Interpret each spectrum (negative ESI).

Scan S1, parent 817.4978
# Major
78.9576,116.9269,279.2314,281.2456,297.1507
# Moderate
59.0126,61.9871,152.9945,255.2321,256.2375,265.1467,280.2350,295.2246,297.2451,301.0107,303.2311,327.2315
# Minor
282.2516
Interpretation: Best ion formula, uncertain: C46H74O10P-.
Assigned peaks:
  m/z 59.0126 C2H3O2-
  m/z 78.9576 O3P-
  m/z 255.2321 C16H31O2-
  m/z 279.2314 C18H31O2-
  m/z 281.2456 C18H33O2-
  m/z 295.2246 C18H31O3-
  m/z 303.2311 C20H31O2-
  m/z 327.2315 C22H31O2-

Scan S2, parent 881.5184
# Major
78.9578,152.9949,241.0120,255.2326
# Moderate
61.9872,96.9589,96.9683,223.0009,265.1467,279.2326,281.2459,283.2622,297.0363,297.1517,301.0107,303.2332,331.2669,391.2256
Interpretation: Fragments are those of a phosphatidylinositol. Mass fits PI 38:6, C47H79O13P, as [M-H]-.
Assigned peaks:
  m/z 78.9578 O3P-
  m/z 96.9683 H2O4P-
  m/z 281.2459 C18H33O2-
  m/z 283.2622 C18H35O2-
  m/z 297.0363 C9H14O9P-
  m/z 391.2256 C26H31O3-

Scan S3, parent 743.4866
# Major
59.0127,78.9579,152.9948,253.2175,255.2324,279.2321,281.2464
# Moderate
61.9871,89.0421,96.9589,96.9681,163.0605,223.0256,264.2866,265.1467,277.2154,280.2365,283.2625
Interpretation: PG 16:0_18:3, C40H73O10P, [M-H]-; phosphatidylglycerol (or its isomer BMP) by its class-specific fragments.
Assigned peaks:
  m/z 59.0127 C2H3O2-
  m/z 78.9579 O3P-
  m/z 96.9681 H2O4P-
  m/z 163.0605 C6H11O5-
  m/z 277.2154 C18H29O2-
  m/z 279.2321 C18H31O2-
  m/z 281.2464 C18H33O2-
  m/z 283.2625 C18H35O2-

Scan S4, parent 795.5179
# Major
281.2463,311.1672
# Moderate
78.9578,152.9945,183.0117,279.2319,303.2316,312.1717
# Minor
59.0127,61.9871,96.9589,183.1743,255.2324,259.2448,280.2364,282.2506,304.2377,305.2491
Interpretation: phosphatidylglycerol (or its isomer BMP); PG 18:1_20:4; C44H77O10P; [M-H]-.
Assigned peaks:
  m/z 78.9578 O3P-
  m/z 255.2324 C16H31O2-
  m/z 279.2319 C18H31O2-
  m/z 281.2463 C18H33O2-
  m/z 303.2316 C20H31O2-

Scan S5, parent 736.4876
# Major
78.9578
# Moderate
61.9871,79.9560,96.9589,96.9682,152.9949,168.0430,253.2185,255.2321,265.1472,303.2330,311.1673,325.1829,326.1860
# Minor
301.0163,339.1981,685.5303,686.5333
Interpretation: Ion formula C41H71NO8P-; adduct and structure open. Likely class: Glycerophospholipids. Estimated probability 0.95.
Assigned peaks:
  m/z 78.9578 O3P-
  m/z 96.9682 H2O4P-
  m/z 255.2321 C16H31O2-

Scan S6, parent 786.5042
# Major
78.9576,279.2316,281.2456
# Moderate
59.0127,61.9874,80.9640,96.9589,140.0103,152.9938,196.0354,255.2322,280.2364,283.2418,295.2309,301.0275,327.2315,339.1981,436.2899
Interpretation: PE 18:2_22:6, C45H74NO8P, [M-H]-; phosphatidylethanolamine by its class-specific fragments.
Assigned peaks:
  m/z 59.0127 C2H3O2-
  m/z 78.9576 O3P-
  m/z 140.0103 C2H7NO4P-
  m/z 196.0354 C9H8O5-•
  m/z 255.2322 C16H31O2-
  m/z 279.2316 C18H31O2-
  m/z 281.2456 C18H33O2-
  m/z 283.2418 C21H31-
  m/z 327.2315 C22H31O2-
  m/z 339.1981 C25H25N-•

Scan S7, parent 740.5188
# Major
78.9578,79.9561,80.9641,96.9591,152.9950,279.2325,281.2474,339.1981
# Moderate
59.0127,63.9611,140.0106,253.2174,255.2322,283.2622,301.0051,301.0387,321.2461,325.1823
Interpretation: phosphatidylethanolamine; PE 18:1_18:2; C41H76NO8P; [M-H]-. Chain lengths come from the fragments; sn-positions and double-bond positions are open.
Assigned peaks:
  m/z 59.0127 C2H3O2-
  m/z 78.9578 O3P-
  m/z 140.0106 C2H7NO4P-
  m/z 255.2322 C16H31O2-
  m/z 281.2474 C18H33O2-
  m/z 283.2622 C18H35O2-
  m/z 325.1823 C24H23N-•
  m/z 339.1981 C25H25N-•

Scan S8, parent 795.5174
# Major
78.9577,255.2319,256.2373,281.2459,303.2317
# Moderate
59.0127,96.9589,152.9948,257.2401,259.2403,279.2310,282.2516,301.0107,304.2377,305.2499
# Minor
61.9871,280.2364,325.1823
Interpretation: Lipid: PG 18:1_20:4 (C44H77O10P, [M-H]-). Double-bond positions are not determined.
Assigned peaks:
  m/z 59.0127 C2H3O2-
  m/z 78.9577 O3P-
  m/z 255.2319 C16H31O2-
  m/z 259.2403 C19H31-
  m/z 279.2310 C18H31O2-
  m/z 281.2459 C18H33O2-
  m/z 303.2317 C20H31O2-

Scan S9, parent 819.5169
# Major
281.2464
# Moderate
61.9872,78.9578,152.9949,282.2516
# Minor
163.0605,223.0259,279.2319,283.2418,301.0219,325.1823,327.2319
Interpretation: [M-H]- of PG 18:1_22:6, C46H77O10P (rule-based lipid annotation). Chain lengths come from the fragments; sn-positions and double-bond positions are open.
Assigned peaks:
  m/z 78.9578 O3P-
  m/z 279.2319 C18H31O2-
  m/z 281.2464 C18H33O2-

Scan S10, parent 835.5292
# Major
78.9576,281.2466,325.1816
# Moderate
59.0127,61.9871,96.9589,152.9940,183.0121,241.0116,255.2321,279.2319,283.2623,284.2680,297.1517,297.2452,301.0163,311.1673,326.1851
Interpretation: [M-H]- of PI 16:0_18:1, C43H81O13P (rule-based lipid annotation). Chain lengths come from the fragments; sn-positions and double-bond positions are open.
Assigned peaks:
  m/z 59.0127 C2H3O2-
  m/z 78.9576 O3P-
  m/z 255.2321 C16H31O2-
  m/z 279.2319 C18H31O2-
  m/z 281.2466 C18H33O2-
  m/z 283.2623 C18H35O2-
  m/z 301.0163 C4H14O13P-

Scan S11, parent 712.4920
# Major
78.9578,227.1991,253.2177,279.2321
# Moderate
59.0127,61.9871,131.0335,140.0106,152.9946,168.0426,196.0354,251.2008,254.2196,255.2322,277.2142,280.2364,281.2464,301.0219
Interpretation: Ion formula C39H71NO8P-; adduct and structure open. Likely class: Glycerophospholipids. Estimated probability 0.99.
Assigned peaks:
  m/z 59.0127 C2H3O2-
  m/z 78.9578 O3P-
  m/z 131.0335 C5H7O4-
  m/z 140.0106 C2H7NO4P-
  m/z 168.0426 C4H11NO4P-
  m/z 227.1991 C14H27O2-
  m/z 251.2008 C16H27O2-
  m/z 255.2322 C16H31O2-
  m/z 277.2142 C18H29O2-
  m/z 279.2321 C18H31O2-
  m/z 281.2464 C18H33O2-

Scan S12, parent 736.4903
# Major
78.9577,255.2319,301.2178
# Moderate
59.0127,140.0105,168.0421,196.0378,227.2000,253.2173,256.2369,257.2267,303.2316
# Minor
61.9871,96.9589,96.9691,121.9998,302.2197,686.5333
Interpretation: PE 16:1_20:4, C41H72NO8P, [M-H]-; phosphatidylethanolamine by its class-specific fragments.
Assigned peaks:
  m/z 59.0127 C2H3O2-
  m/z 78.9577 O3P-
  m/z 96.9691 H2O4P-
  m/z 140.0105 C2H7NO4P-
  m/z 168.0421 C4H11NO4P-
  m/z 227.2000 C14H27O2-
  m/z 255.2319 C16H31O2-
  m/z 257.2267 C19H29-
  m/z 303.2316 C20H31O2-

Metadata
Study organism: Rattus norvegicus
MS platform: Thermo Q Exactive HF-X Orbitrap
Method: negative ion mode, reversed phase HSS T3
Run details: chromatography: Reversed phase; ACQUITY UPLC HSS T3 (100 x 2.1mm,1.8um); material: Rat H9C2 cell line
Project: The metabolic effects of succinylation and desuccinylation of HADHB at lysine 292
